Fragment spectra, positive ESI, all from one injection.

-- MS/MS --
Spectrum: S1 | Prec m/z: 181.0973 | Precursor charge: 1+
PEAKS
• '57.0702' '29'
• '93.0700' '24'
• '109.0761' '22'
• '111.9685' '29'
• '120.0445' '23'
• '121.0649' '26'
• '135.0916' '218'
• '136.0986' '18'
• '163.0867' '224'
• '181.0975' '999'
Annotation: Ion formula C9H13N2O2+; adduct and structure open. Confidence 0.99. RT = 2.0 min.
Fragment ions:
- 57.0702: C4H9+
- 93.0700: C7H9+
- 109.0761: C6H9N2+
- 120.0445: C7H6NO+
- 121.0649: C8H9O+
- 135.0916: C8H11N2+
- 163.0867: C9H11N2O+
- 181.0975: precursor

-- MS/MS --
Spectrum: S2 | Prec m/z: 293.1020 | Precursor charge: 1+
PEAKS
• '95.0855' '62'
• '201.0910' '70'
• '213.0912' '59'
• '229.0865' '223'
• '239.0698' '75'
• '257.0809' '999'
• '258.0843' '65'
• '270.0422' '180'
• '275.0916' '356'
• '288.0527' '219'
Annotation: Tentative: Altenuene (C15H16O6, [M+H]+), COc1cc(O)c2c(c1)C1=CC(O)C(O)CC1(C)OC2=O, or a close isomer. Class: Organoheterocyclic compounds / Benzopyrans. RT = 1.9 min.
Fragment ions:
- 201.0910: C13H13O2+
- 213.0912: C14H13O2+
- 229.0865: C14H13O3+
- 239.0698: C15H11O3+
- 257.0809: C15H13O4+
- 275.0916: C15H15O5+

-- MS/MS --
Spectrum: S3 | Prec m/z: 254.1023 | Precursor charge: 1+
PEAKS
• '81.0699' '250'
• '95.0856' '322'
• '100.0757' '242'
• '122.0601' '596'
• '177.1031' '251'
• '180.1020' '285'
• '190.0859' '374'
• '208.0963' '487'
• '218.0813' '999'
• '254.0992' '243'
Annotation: Ion formula C12H16NO5+; adduct and structure open. Confidence 1.00. RT = 2.0 min.
Chance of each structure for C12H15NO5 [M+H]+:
- O=Cc1ccc2n1CC1(CC(O)C(O)CO1)OC2: 11%
- other: 89%
Fragment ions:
- 81.0699: C6H9+
- 95.0856: C7H11+
- 100.0757: C5H10NO+
- 122.0601: C7H8NO+
- 180.1020: C10H14NO2+
- 190.0859: C11H12NO2+
- 208.0963: C11H14NO3+
- 218.0813: C12H12NO3+

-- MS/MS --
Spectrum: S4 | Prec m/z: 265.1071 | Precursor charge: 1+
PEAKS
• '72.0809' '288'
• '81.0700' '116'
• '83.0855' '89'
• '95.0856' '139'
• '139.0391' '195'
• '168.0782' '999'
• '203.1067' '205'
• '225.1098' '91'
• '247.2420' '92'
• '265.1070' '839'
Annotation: Ion formula C14H17O5+; adduct and structure open. Confidence 0.93. RT = 1.8 min.
Fragment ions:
- 81.0700: C6H9+
- 83.0855: C6H11+
- 95.0856: C7H11+
- 139.0391: C7H7O3+
- 168.0782: C9H12O3+•
- 203.1067: C13H15O2+
- 265.1070: precursor

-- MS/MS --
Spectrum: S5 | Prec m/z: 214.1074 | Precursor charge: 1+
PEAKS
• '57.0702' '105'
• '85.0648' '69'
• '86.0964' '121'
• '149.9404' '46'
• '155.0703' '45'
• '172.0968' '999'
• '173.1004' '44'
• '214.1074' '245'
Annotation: Ion formula C10H16NO4+; adduct and structure open. Confidence 1.00. RT = 1.8 min.
Fragment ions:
- 57.0702: C4H9+
- 85.0648: C5H9O+
- 86.0964: C5H12N+
- 155.0703: C8H11O3+
- 172.0968: C8H14NO3+
- 214.1074: precursor

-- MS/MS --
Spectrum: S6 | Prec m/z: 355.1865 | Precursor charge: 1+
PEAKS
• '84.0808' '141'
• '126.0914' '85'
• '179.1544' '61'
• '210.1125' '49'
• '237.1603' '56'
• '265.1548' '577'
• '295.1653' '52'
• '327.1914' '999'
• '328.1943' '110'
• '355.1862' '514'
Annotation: Ion formula C17H27N2O6+; adduct and structure open. Confidence 0.99. RT = 2.1 min.
Fragment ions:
- 84.0808: C5H10N+
- 126.0914: C7H12NO+
- 179.1544: C11H19N2+
- 210.1125: C11H16NO3+
- 237.1603: C13H21N2O2+
- 265.1548: C14H21N2O3+
- 295.1653: C15H23N2O4+
- 327.1914: C16H27N2O5+
- 355.1862: precursor

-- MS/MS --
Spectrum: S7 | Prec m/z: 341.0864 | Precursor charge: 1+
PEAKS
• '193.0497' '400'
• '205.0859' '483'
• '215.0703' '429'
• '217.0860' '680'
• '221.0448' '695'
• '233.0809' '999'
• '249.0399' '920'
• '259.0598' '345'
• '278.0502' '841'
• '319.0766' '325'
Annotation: Ion C15H17O9+, likely [M+H]+ of C15H16O9; structure open. Confidence 0.94. RT = 1.9 min.
Fragment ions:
- 193.0497: C10H9O4+
- 205.0859: C12H13O3+
- 215.0703: C13H11O3+
- 217.0860: C13H13O3+
- 221.0448: C11H9O5+
- 233.0809: C13H13O4+
- 249.0399: C12H9O6+
- 259.0598: C14H11O5+

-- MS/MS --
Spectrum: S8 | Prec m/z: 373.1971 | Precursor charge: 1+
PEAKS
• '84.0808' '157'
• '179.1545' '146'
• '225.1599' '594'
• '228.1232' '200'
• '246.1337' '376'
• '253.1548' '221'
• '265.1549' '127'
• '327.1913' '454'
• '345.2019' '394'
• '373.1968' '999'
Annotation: Ion formula C17H29N2O7+; adduct and structure open. Confidence 0.99. RT = 2.0 min.
Fragment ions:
- 84.0808: C5H10N+
- 179.1545: C11H19N2+
- 225.1599: C12H21N2O2+
- 228.1232: C11H18NO4+
- 246.1337: C11H20NO5+
- 253.1548: C13H21N2O3+
- 265.1549: C14H21N2O3+
- 327.1913: C16H27N2O5+
- 345.2019: C16H29N2O6+
- 373.1968: precursor

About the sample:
Species: Alternaria
MS platform: Q Exactive
Study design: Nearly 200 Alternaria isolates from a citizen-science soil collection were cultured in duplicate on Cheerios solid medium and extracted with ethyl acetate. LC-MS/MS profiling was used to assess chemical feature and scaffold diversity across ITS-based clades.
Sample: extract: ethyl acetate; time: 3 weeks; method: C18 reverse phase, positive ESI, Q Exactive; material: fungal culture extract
Data set: Chemical and Genetic Fungal Diversity
Accession: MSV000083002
